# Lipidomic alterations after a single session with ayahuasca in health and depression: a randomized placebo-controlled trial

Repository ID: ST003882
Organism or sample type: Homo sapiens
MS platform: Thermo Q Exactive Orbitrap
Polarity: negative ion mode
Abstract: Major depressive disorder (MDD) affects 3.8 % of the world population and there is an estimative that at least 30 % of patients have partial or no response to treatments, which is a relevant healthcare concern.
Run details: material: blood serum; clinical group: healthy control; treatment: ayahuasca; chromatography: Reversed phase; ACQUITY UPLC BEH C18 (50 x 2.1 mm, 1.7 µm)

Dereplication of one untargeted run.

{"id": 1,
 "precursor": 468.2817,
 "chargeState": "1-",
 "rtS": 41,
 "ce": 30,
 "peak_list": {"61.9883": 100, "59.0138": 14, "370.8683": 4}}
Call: Precursor ion composition C21H42NO10-; no structure assigned.

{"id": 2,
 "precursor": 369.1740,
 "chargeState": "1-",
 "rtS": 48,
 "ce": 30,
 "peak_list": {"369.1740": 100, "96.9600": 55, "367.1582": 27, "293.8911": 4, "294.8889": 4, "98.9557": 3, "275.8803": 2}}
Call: Ion C19H29O5S-, likely [M-H]- of C19H30O5S; structure open. Likely class: Steroids and steroid derivatives.
Ranked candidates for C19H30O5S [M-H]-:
epiandrosterone sulfate, CC12CCC3C(CCC4CC(OS(=O)(=O)O)CCC43C)C1CCC2=O, p=30%
4-androsten-3beta,17beta-diol 17-sulfate, CC12CCC(O)C=C1CCC1C2CCC2(C)C(OS(=O)(=O)O)CCC12, p=16%
CC12CCCCC1=CCC1C2CCC2(C(O)OS(=O)(=O)O)CCCC12, p=4%
none of these, p=50%

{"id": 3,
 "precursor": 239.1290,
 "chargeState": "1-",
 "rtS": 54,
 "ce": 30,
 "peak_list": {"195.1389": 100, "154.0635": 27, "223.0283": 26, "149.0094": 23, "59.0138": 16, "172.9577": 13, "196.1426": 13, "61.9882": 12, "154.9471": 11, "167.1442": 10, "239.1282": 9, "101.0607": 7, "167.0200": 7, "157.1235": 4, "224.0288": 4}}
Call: Fragment formulas: 195.1389 C12H19O2-, 167.1442 C11H19O-, 59.0138 C2H3O2-. Composition C13H19O4-; not identified further.

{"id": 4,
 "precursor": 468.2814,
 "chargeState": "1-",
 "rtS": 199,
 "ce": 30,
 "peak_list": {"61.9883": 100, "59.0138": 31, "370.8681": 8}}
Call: The ion is best explained as C21H42NO10-.
